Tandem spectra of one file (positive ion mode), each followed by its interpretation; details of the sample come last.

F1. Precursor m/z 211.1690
211.1703 / 28 [C13H23O2+ precursor],
193.1587 / 83 [C13H21O+ (H2O lost)],
175.1481 / 23 [C13H19+ (2 H2O lost)],
165.1638 / 81 [C12H21+ (CH2O2 lost)],
151.1481 / 19 [C11H19+ (C2H4O2 lost)],
137.0961 / 20 [C9H13O+ (C4H10O lost)],
135.1168 / 17 [C10H15+ (C3H8O2 lost)],
123.1170 / 53 [C9H15+ (C4H8O2 lost)],
123.0806 / 28 [C8H11O+ (C5H12O lost)],
109.1015 / 100 [C8H13+],
97.1016 / 23 [C7H13+],
95.0860 / 87 [C7H11+],
83.0861 / 33 [C6H11+],
81.0705 / 52 [C6H9+]
Call: Level 3: related to the [M+H-H2O]+ ion of 2-(6-hydroxy-6-methyloctyl)-2H-furan-5-one, CCC(C)(O)CCCCCC1C=CC(=O)O1, with +H2 (+2.0157 Da). 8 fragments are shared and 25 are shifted. That gives C13H23O2+. Reads as two more hydrogens (a reduced form). Treat the relationship as a lead only. Observed at 9.9 min.

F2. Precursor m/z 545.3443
545.3452 / 17 [C25H54O10P+ precursor],
363.1413 / 17,
275.0889 / 9 [C8H20O8P+],
231.0629 / 23 [C6H16O7P+],
213.0520 / 6 [C6H14O6P+],
187.0370 / 11 [C4H12O6P+],
177.1123 / 8 [C8H17O4+],
169.0260 / 17 [C4H10O5P+],
133.0860 / 80 [C6H13O3+],
125.0000 / 32 [C2H6O4P+],
111.1171 / 5 [C8H15+],
98.9846 / 10 [H4O4P+],
89.0603 / 100 [C4H9O2+],
85.1018 / 43 [C6H13+]
Call: Ion C25H54O10P+, likely [M+H]+ of C25H53O10P; structure open. Estimated probability 0.92. Observed at 9.9 min.
Structure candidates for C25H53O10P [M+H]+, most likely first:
  CCCCCCCCCCCCCOCCOCCOCCOCCOCCOCCOP(=O)(O)O, p=0.13
  CC(C)CCCCCCCCCCOCCOCCOCCOCCOCCOCCOP(=O)(O)O, p=0.08
  none of these, p=0.79

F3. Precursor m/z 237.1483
237.1484 / 100 [C14H21O3+ precursor],
219.1379 / 29 [C14H19O2+ (H2O lost)],
209.1536 / 21 [C13H21O2+ (CO lost)],
201.1273 / 13 [C14H17O+ (2 H2O lost)],
175.1483 / 12 [C13H19+ (CH2O3 lost)],
173.1325 / 17 [C13H17+ (CH2O2 + H2O lost)],
153.0910 / 46 [C9H13O2+ (C5H8O lost)],
135.0805 / 13 [C9H11O+],
127.0756 / 13,
121.1014 / 16 [C9H13+],
109.1016 / 12 [C8H13+],
107.0859 / 16 [C8H11+],
95.0860 / 17 [C7H11+],
81.0705 / 13 [C6H9+]
Call: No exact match. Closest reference: Terrecyclic Acid, C=C1C(=O)CC2C3CCC(C(=O)O)C12CC3(C)C ([M+H]+ 249.1485), shifted by -12.0000 (-C). (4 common, 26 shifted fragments) Likely C14H20O3, observed as [M+H]+. Treat the relationship as a lead only. Observed at 9.9 min.

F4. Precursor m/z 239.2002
193.1951 / 13,
175.1481 / 14,
147.1168 / 14,
133.1013 / 15,
123.1170 / 25 [C9H15+],
121.1014 / 22 [C9H13+],
119.0858 / 18 [C9H11+],
109.1015 / 63 [C8H13+],
107.0859 / 13 [C8H11+],
97.1016 / 26 [C7H13+],
95.0860 / 100 [C7H11+],
93.0704 / 17 [C7H9+],
83.0861 / 32 [C6H11+],
81.0705 / 69 [C6H9+]
Call: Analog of FA 20:3; mass difference -68.0626, -C5H8. (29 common, 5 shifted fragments) That gives C15H26O2 ([M+H]+). Treat the relationship as a lead only. Observed at 10.0 min.

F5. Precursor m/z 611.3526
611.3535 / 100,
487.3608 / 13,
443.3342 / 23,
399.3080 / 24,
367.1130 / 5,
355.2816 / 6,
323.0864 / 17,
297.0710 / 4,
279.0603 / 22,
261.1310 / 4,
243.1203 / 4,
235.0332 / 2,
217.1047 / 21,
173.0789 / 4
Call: Unassigned. Observed at 10.0 min.

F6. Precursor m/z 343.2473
307.2622 / 60,
293.2109 / 69,
275.2004 / 58 [C18H27O2+ (CH8O3 lost)],
247.2056 / 29 [C17H27O+ (C2H8O4 lost)],
229.1952 / 29 [C17H25+],
135.1169 / 41 [C10H15+],
133.1013 / 33 [C10H13+],
123.1170 / 33 [C9H15+],
121.1014 / 54 [C9H13+],
109.1015 / 66 [C8H13+],
107.0859 / 32 [C8H11+],
95.0860 / 100 [C7H11+],
93.0704 / 30 [C7H9+],
81.0705 / 83 [C6H9+]
Call: Ion C19H35O5+, likely [M+H]+ of C19H34O5; structure open. Estimated probability 0.96. Observed at 10.1 min.

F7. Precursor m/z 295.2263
295.2267 / 93 [C18H31O3+ precursor],
277.2160 / 100 [C18H29O2+ (H2O lost)],
267.2317 / 58 [C17H31O2+ (CO lost)],
260.1725 / 32,
149.1325 / 72 [C11H17+],
135.1168 / 36 [C10H15+],
133.1013 / 30 [C10H13+],
121.1014 / 52 [C9H13+],
109.1015 / 64 [C8H13+],
107.0859 / 44 [C8H11+],
95.0860 / 73 [C7H11+],
93.0704 / 45 [C7H9+],
85.0653 / 43 [C5H9O+],
81.0705 / 60 [C6H9+]
Call: Composition C18H31O3+; not identified further. Estimated probability 1.00. Observed at 10.1 min.

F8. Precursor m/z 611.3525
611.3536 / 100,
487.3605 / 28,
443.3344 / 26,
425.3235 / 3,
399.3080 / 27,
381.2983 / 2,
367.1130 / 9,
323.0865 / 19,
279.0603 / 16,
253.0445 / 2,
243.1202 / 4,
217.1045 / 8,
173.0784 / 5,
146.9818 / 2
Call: Not annotated. Observed at 10.1 min.

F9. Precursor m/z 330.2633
313.2372 / 15,
295.2267 / 33 [C18H31O3+ (H2O + NH3 lost)],
281.2110 / 15 [C17H29O3+ (CH7NO lost)],
277.2161 / 100 [C18H29O2+ (2 H2O + NH3 lost)],
263.2003 / 15 [C17H27O2+ (CH9NO2 lost)],
249.2212 / 21 [C17H29O+ (CH7NO3 lost)],
235.2056 / 18 [C16H27O+ (C2H9NO3 lost)],
217.1950 / 30 [C16H25+],
135.1169 / 24 [C10H15+],
123.1170 / 14 [C9H15+],
121.1014 / 24 [C9H13+],
109.1015 / 26 [C8H13+],
95.0860 / 23 [C7H11+],
81.0705 / 19 [C6H9+]
Call: Ion C18H36NO4+, likely [M+NH4]+ of C18H32O4; structure open. Estimated probability 0.94. Observed at 10.1 min.

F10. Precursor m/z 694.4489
677.4233 / 51,
495.2201 / 12 [C18H40O13P+],
301.1042 / 7,
275.0888 / 9,
257.0784 / 9 [C8H18O7P+],
231.0631 / 7 [C6H16O7P+],
213.0522 / 13 [C6H14O6P+],
177.1124 / 14 [C8H17O4+],
169.0260 / 31 [C4H10O5P+],
133.0860 / 60 [C6H13O3+],
125.0000 / 71 [C2H6O4P+],
98.9846 / 8 [H4O4P+],
89.0603 / 100 [C4H9O2+],
85.1018 / 37 [C6H13+]
Call: Ion C31H69NO13P+, likely [M+NH4]+ of C31H65O13P; structure open. Likely class: Organic phosphoric acids and derivatives. Estimated probability 0.96. Observed at 10.1 min.
Structure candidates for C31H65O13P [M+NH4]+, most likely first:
  CCCCCCCCCCCCCOCCOCCOCCOCCOCCOCCOCCOCCOCCOP(=O)(O)O, p=0.30
  none of these, p=0.70

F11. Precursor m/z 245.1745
231.1588 / 64 [C12H23O4+ (CH2 lost)],
185.1534 / 7 [C11H21O2+ (C2H4O2 lost)],
163.1115 / 23 [C11H15O+ (C2H10O3 lost)],
153.1272 / 72 [C10H17O+ (C3H8O3 lost)],
145.1010 / 11 [C11H13+],
135.1167 / 100 [C10H15+],
121.1013 / 11 [C9H13+],
107.0858 / 20 [C8H11+],
97.0651 / 20 [C6H9O+],
95.0859 / 12 [C7H11+],
93.0703 / 17 [C7H9+],
83.0860 / 7 [C6H11+],
81.0704 / 12 [C6H9+],
79.0548 / 9 [C6H7+]
Call: Ion C13H25O4+, likely [M+H]+ of C13H24O4; structure open. Likely class: Fatty Acyls. Estimated probability 1.00. Observed at 10.1 min.
Structure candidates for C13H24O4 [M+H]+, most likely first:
  Dimethyl undecanedioate, COC(=O)CCCCCCCCCC(=O)OC, p=0.14
  12-methoxy-12-oxododecanoic acid, COC(=O)CCCCCCCCCCC(=O)O, p=0.04
  none of these, p=0.82

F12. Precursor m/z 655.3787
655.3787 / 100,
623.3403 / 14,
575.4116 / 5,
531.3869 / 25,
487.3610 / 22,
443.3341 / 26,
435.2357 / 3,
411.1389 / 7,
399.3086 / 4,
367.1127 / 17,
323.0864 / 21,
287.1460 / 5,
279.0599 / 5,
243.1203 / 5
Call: Not annotated. Observed at 10.2 min.

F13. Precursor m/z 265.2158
265.2164 / 100 [C17H29O2+ precursor],
247.2058 / 17 [C17H27O+ (H2O lost)],
233.1535 / 40,
205.1588 / 15 [C14H21O+ (C3H8O lost)],
147.1168 / 17 [C11H15+],
135.1168 / 20 [C10H15+],
133.1012 / 15 [C10H13+],
123.1170 / 15 [C9H15+],
121.1014 / 25 [C9H13+],
109.1015 / 29 [C8H13+],
107.0859 / 26 [C8H11+],
95.0860 / 46 [C7H11+],
93.0704 / 20 [C7H9+],
81.0705 / 40 [C6H9+]
Call: Composition C17H29O2+; not identified further. Estimated probability 1.00. Observed at 10.2 min.

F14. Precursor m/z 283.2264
265.2160 / 47 [C17H29O2+ (H2O lost)],
219.2105 / 31 [C16H27+ (CH2O2 + H2O lost)],
163.1480 / 28 [C12H19+],
149.1324 / 39 [C11H17+],
135.1168 / 55 [C10H15+],
123.1169 / 30 [C9H15+],
121.1013 / 60 [C9H13+],
109.1015 / 53 [C8H13+],
107.0858 / 45 [C8H11+],
97.1015 / 44 [C7H13+],
95.0859 / 100 [C7H11+],
93.0703 / 42 [C7H9+],
83.0860 / 55 [C6H11+],
81.0704 / 94 [C6H9+]
Call: Composition C17H31O3+; not identified further. Estimated probability 0.99. Observed at 10.2 min.

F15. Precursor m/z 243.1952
229.1797 / 100 [C13H25O3+ (CH2 lost)],
211.1691 / 13 [C13H23O2+ (CH4O lost)],
193.1587 / 9 [C13H21O+ (CH6O2 lost)],
175.1481 / 33 [C13H19+ (CH8O3 lost)],
165.1638 / 38 [C12H21+ (C2H6O3 lost)],
135.1168 / 15,
133.1012 / 10 [C10H13+],
123.1170 / 16 [C9H15+],
109.1015 / 72 [C8H13+],
97.1016 / 14 [C7H13+],
95.0860 / 89 [C7H11+],
93.0704 / 10 [C7H9+],
83.0861 / 44 [C6H11+],
81.0705 / 42 [C6H9+]
Call: Ion C14H27O3+, likely [M+H]+ of C14H26O3; structure open. Estimated probability 0.98. Observed at 10.2 min.
Structure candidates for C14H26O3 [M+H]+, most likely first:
  methyl 11-oxotridecanoate, CCC(=O)CCCCCCCCCC(=O)OC, p=0.14
  none of these, p=0.86

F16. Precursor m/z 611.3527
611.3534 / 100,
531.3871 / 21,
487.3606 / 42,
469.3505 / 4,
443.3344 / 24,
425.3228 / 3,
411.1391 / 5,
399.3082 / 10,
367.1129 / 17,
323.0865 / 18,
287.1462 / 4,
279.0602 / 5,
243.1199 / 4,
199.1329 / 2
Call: No annotation. Observed at 10.2 min.

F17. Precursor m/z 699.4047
699.4058 / 100 [C31H65NaO13P+ precursor],
619.4395 / 9 [C31H64NaO10+ (HPO3 lost)],
575.4131 / 22 [C29H60NaO9+],
531.3871 / 19 [C27H56NaO8+],
487.3605 / 24 [C25H52NaO7+],
455.1648 / 6,
443.3345 / 8 [C23H48NaO6+],
411.1391 / 12 [C14H29NaO10P+],
367.1129 / 19,
323.0865 / 12,
287.1459 / 6,
261.1306 / 4 [C10H22NaO6+],
243.1201 / 5 [C10H20NaO5+],
101.0602 / 9 [C5H9O2+]
Call: Ion C31H65NaO13P+, likely [M+Na]+ of C31H65O13P; structure open. Likely class: Organic phosphoric acids and derivatives. Another ion of the same compound would help confirm this. Estimated probability 0.90. Observed at 10.2 min.

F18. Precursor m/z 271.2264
271.2264 / 29 [C16H31O3+ precursor],
217.1950 / 18 [C16H25+ (3 H2O lost)],
207.2106 / 16 [C15H27+ (CH2O2 + H2O lost)],
135.1169 / 30 [C10H15+],
133.1013 / 18 [C10H13+],
123.1170 / 31 [C9H15+],
121.1014 / 21 [C9H13+],
111.1171 / 18,
109.1015 / 68 [C8H13+],
97.1016 / 34 [C7H13+],
95.0860 / 100 [C7H11+],
93.0704 / 16 [C7H9+],
83.0861 / 46 [C6H11+],
81.0705 / 63 [C6H9+]
Call: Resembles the [M+H]+ spectrum of Nephrosteranic acid (CCCCCCCCCCCC1OC(=O)C(C)C1C(=O)O, m/z 299.2217); the precursor differs by -CO. 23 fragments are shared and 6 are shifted. That gives C16H30O3 ([M+H]+). The scaffold is a hypothesis. Observed at 10.2 min.

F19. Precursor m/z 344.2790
309.2423 / 70,
295.2264 / 68,
291.2316 / 30,
281.2472 / 31,
277.2158 / 33,
249.2211 / 64 [C17H29O+ (C2H9NO3 lost)],
231.2106 / 45 [C17H27+],
149.1324 / 66 [C11H17+],
135.1168 / 100 [C10H15+],
123.1170 / 29 [C9H15+],
121.1013 / 35 [C9H13+],
109.1015 / 80 [C8H13+],
95.0859 / 62 [C7H11+],
81.0704 / 56 [C6H9+]
Call: Ion C19H38NO4+, likely [M+NH4]+ of C19H34O4; structure open. Estimated probability 0.98. Observed at 10.3 min.

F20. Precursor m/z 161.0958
161.0960 / 100 [C11H13O+ precursor],
146.0725 / 9 [C10H10O+•],
133.1012 / 26 [C10H13+ (CO lost)],
133.0649 / 4 [C9H9O+ (C2H4 lost)],
131.0856 / 4 [C10H11+ (CH2O lost)],
128.0621 / 2,
121.0649 / 4 [C8H9O+ (C3H4 lost)],
118.0779 / 1,
117.0700 / 2 [C9H9+ (C2H4O lost)],
115.0543 / 2 [C9H7+ (C2H6O lost)],
105.0702 / 27 [C8H9+ (C3H4O lost)],
93.0703 / 3 [C7H9+ (C4H4O lost)],
91.0547 / 6 [C7H7+ (C4H6O lost)],
79.0548 / 1 [C6H7+ (C5H6O lost)]
Call: Composition C11H13O+; not identified further. Estimated probability 1.00. Observed at 10.3 min.
Structure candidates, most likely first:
  2,8-dimethyl-3,4-dihydro-2H-chromen-4-ol, Cc1cccc2c1OC(C)CC2O as [M+H-H2O]+, p=0.04
  2,6-dimethyl-2H-chromene, Cc1ccc2c(c1)C=CC(C)O2 as [M+H]+, p=0.03
  2,7-dimethyl-2H-chromene, Cc1ccc2c(c1)OC(C)C=C2 as [M+H]+, p=0.03
  Cc1ccc2c(c1)C(O)C(C)CO2 as [M+H-H2O]+ (in silico), p=0.03
  none of these, p=0.87

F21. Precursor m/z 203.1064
203.1064 / 50 [C13H15O2+ precursor],
175.1116 / 19 [C12H15O+ (CO lost)],
161.0959 / 100 [C11H13O+ (C2H2O lost)],
160.0882 / 2,
147.0803 / 2,
146.0724 / 2,
133.1012 / 4 [C10H13+ (C3H2O2 lost)],
105.0702 / 4 [C8H9+ (C5H6O2 lost)]
Call: Composition C13H15O2+; not identified further. Estimated probability 1.00. Observed at 10.3 min.

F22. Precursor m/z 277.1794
221.1169 / 56 [C13H17O3+ (C4H8 lost)],
219.1377 / 10 [C14H19O2+ (C3H6O lost)],
203.1064 / 63 [C13H15O2+ (C4H10O lost)],
179.1064 / 19 [C11H15O2+ (C6H10O lost)],
175.1116 / 25 [C12H15O+],
165.0545 / 28 [C9H9O3+],
163.0751 / 8 [C10H11O2+],
161.0959 / 100 [C11H13O+],
161.0602 / 4 [C10H9O2+],
137.0596 / 4,
135.0803 / 3,
121.0649 / 2
Call: Composition C17H25O3+; not identified further. Estimated probability 1.00. Observed at 10.3 min.
Structure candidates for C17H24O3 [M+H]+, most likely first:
  CC(C)(C)C1=CC(=CC(=O)CO)C=C(C(C)(C)C)C1=O, p=0.10
  none of these, p=0.90

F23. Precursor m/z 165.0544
165.0547 / 100 [C9H9O3+ precursor],
147.1169 / 3,
147.0443 / 4 [C9H7O2+ (H2O lost)],
137.0598 / 10 [C8H9O2+ (CO lost)],
123.1169 / 4,
123.0443 / 28 [C7H7O2+ (C2H2O lost)],
119.0857 / 3,
119.0493 / 3 [C8H7O+ (CH2O2 lost)],
109.1015 / 12,
109.0652 / 3 [C7H9O+ (C2O2 lost)],
95.0860 / 12,
95.0496 / 7 [C6H7O+ (C3H2O2 lost)],
91.0547 / 6 [C7H7+ (C2H2O3 lost)],
81.0705 / 8 [C6H9+ (C3O3 lost)]
Call: Composition C9H9O3+; not identified further. Estimated probability 1.00. Observed at 10.4 min.

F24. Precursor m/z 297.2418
283.1902 / 17,
279.2317 / 100 [C18H31O2+ (H2O lost)],
265.1797 / 19,
261.2213 / 11 [C18H29O+ (2 H2O lost)],
233.2263 / 13 [C17H29+ (CH2O2 + H2O lost)],
195.1743 / 23 [C13H23O+],
135.1168 / 16 [C10H15+],
123.1170 / 12 [C9H15+],
121.1013 / 19 [C9H13+],
109.1015 / 21 [C8H13+],
107.0859 / 15 [C8H11+],
95.0860 / 33 [C7H11+],
93.0703 / 14 [C7H9+],
81.0705 / 26 [C6H9+]
Call: Composition C18H33O3+; not identified further. Estimated probability 0.99. Observed at 10.4 min.

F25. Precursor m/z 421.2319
421.2325 / 100 [C18H39NaO7P+ precursor],
321.1435 / 35,
227.2004 / 1,
221.0548 / 14 [C6H15NaO5P+],
203.0443 / 7 [C6H13NaO4P+],
146.9817 / 40 [C2H5NaO4P+],
141.0886 / 2 [C6H14NaO2+]
Call: Ion C18H39NaO7P+, likely [M+Na]+ of C18H39O7P; structure open. Likely class: Organic phosphoric acids and derivatives. Estimated probability 1.00. Observed at 10.4 min.
Structure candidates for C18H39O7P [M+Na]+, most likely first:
  Tri(butoxyethyl)phosphate, CCCCOCCOP(=O)(OCCOCCCC)OCCOCCCC, p=0.17
  none of these, p=0.83

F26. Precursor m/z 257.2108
243.1954 / 96 [C14H27O3+ (CH2 lost)],
225.1848 / 16 [C14H25O2+ (CH4O lost)],
207.1743 / 13 [C14H23O+ (CH6O2 lost)],
189.1638 / 38 [C14H21+ (CH8O3 lost)],
179.1794 / 41 [C13H23+ (C2H6O3 lost)],
147.1168 / 11,
133.1012 / 16 [C10H13+],
123.1170 / 43 [C9H15+],
109.1015 / 79 [C8H13+],
107.0858 / 17 [C8H11+],
97.1016 / 39 [C7H13+],
95.0860 / 100 [C7H11+],
83.0861 / 49 [C6H11+],
81.0705 / 57 [C6H9+]
Call: Ion C15H29O3+, likely [M+H]+ of C15H28O3; structure open. Estimated probability 0.98. Observed at 10.5 min.
Structure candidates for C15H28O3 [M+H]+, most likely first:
  methyl 12-oxotetradecanoate, CCC(=O)CCCCCCCCCCC(=O)OC, p=0.15
  none of these, p=0.85

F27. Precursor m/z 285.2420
285.2445 / 35 [C17H33O3+ precursor],
249.2213 / 22 [C17H29O+ (2 H2O lost)],
231.2107 / 30 [C17H27+ (3 H2O lost)],
137.1326 / 23 [C10H17+],
133.1013 / 26 [C10H13+],
123.1170 / 37 [C9H15+],
121.1014 / 28 [C9H13+],
113.0964 / 25,
109.1015 / 63 [C8H13+],
97.1017 / 51 [C7H13+],
95.0860 / 100 [C7H11+],
85.1018 / 30 [C6H13+],
83.0861 / 59 [C6H11+],
81.0705 / 75 [C6H9+]
Call: Level 3: related to the [M+H]+ ion of 16-hydroxypalmitic acid, O=C(O)CCCCCCCCCCCCCCCO, with +C (+12.0000 Da). (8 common, 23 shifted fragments) So [M+H]+ of C17H32O3. The formula is firmer than the structure. Observed at 10.5 min.

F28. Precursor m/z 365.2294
365.2293 / 100 [C19H34NaO5+ precursor],
347.2943 / 4,
333.2419 / 10,
305.2471 / 6,
135.1168 / 5 [C10H15+],
133.1013 / 4 [C10H13+],
121.1014 / 8 [C9H13+],
109.1015 / 9 [C8H13+],
107.0859 / 5 [C8H11+],
97.1016 / 5 [C7H13+],
95.0860 / 12 [C7H11+],
93.0704 / 5 [C7H9+],
83.0861 / 6 [C6H11+],
81.0704 / 10 [C6H9+]
Call: Composition C19H34NaO5+; not identified further. Another ion of the same compound would help confirm this. Estimated probability 0.92. Observed at 10.7 min.

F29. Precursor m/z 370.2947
334.2818 / 4,
227.1276 / 100 [C12H19O4+],
209.1171 / 5,
183.1015 / 3,
165.0909 / 63 [C10H13O2+],
147.0804 / 5 [C10H11O+],
139.0752 / 9 [C8H11O2+],
133.0859 / 22,
121.0649 / 86 [C8H9O+],
95.0496 / 5 [C6H7O+],
93.0703 / 13 [C7H9+],
91.0547 / 3,
89.0602 / 32,
85.1017 / 24 [C6H13+]
Call: Ion C21H40NO4+, likely [M+NH4]+ of C21H36O4; structure open. Estimated probability 0.99. Observed at 10.7 min.
Structure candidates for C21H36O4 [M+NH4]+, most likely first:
  CCCCCCC(C)(C)c1ccc(OCCOCCOCCO)cc1, p=0.29
  none of these, p=0.71

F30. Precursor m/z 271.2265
257.2111 / 100 [C15H29O3+ (CH2 lost)],
221.1899 / 38 [C15H25O+ (CH6O2 lost)],
203.1794 / 76 [C15H23+ (CH8O3 lost)],
133.1013 / 39 [C10H13+],
123.1170 / 48 [C9H15+],
121.1014 / 33 [C9H13+],
113.0964 / 51 [C7H13O+],
109.1015 / 68 [C8H13+],
99.0809 / 34 [C6H11O+],
97.1016 / 53 [C7H13+],
95.0860 / 89 [C7H11+],
85.1017 / 57 [C6H13+],
83.0861 / 41 [C6H11+],
81.0705 / 74 [C6H9+]
Call: Ion C16H31O3+, likely [M+H]+ of C16H30O3; structure open. Likely class: Fatty Acyls. Estimated probability 0.94. Observed at 10.7 min.

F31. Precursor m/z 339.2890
321.2785 / 81,
151.1481 / 42 [C11H19+],
149.1325 / 32 [C11H17+],
137.1325 / 23 [C10H17+],
137.0962 / 28 [C9H13O+],
135.1169 / 27 [C10H15+],
123.1170 / 54 [C9H15+],
121.1014 / 38 [C9H13+],
109.1015 / 100 [C8H13+],
107.0859 / 27 [C8H11+],
97.1016 / 24 [C7H13+],
95.0860 / 77 [C7H11+],
83.0861 / 25 [C6H11+],
81.0705 / 46 [C6H9+]
Call: Composition C21H39O3+; not identified further. Estimated probability 0.99. Observed at 10.7 min.

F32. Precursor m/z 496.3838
297.1543 / 18 [C12H25O8+],
255.2317 / 100 [C16H31O2+],
241.2161 / 39 [C15H29O2+],
227.2005 / 46 [C14H27O2+],
177.1123 / 9 [C8H17O4+],
147.1016 / 9 [C7H15O3+],
147.0652 / 9 [C6H11O4+],
133.0860 / 34 [C6H13O3+],
131.0704 / 11 [C6H11O3+],
103.0757 / 16 [C5H11O2+],
103.0393 / 90 [C4H7O3+],
89.0602 / 53 [C4H9O2+],
87.0446 / 21 [C4H7O2+],
85.1017 / 22 [C6H13+]
Call: Ion C25H54NO8+, likely [M+NH4]+ of C25H50O8; structure open. Likely class: Carboxylic acids and derivatives. Estimated probability 0.94. Observed at 10.8 min.
Structure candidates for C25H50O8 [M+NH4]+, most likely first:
  CCCCCCCCCCCCCOCCOCCOCCOCCOCCOCC(=O)O, p=0.28
  none of these, p=0.72

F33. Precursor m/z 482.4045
465.3783 / 19,
283.1748 / 33,
271.2629 / 2,
239.1487 / 4 [C10H23O6+],
227.2004 / 23 [C14H27O2+],
195.1226 / 4,
177.1121 / 19,
133.0859 / 68,
111.1171 / 3,
99.1171 / 2,
97.1016 / 2,
89.0602 / 100,
87.0445 / 3,
85.1017 / 25 [C6H13+]
Call: Ion C25H56NO7+, likely [M+NH4]+ of C25H52O7; structure open. Likely class: Organooxygen compounds. Estimated probability 0.99. Observed at 10.9 min.
Structure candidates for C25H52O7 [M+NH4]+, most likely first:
  CCCCCCCCCCCCCOCCOCCOCCOCCOCCOCCO, p=0.30
  CC(C)CCCCCCCCCCOCCOCCOCCOCCOCCOCCO, p=0.09
  none of these, p=0.61

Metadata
Source given for the study: environmental samples
Mass spectrometer: Q Exactive
Preparation in this study: Seawater spiked with xenobiotics, stored at pH 2 or pH 7 for 20 h, solid phase extraction on PPL resin, LC-MS on Q Exactive.
Sample metadata: treatment: xenobiotic mix spike; time: 20 h; dose: 10 ng; material: seawater extracted on PPL resin; storage ph: 2; setting: coastal seawater pier
Study: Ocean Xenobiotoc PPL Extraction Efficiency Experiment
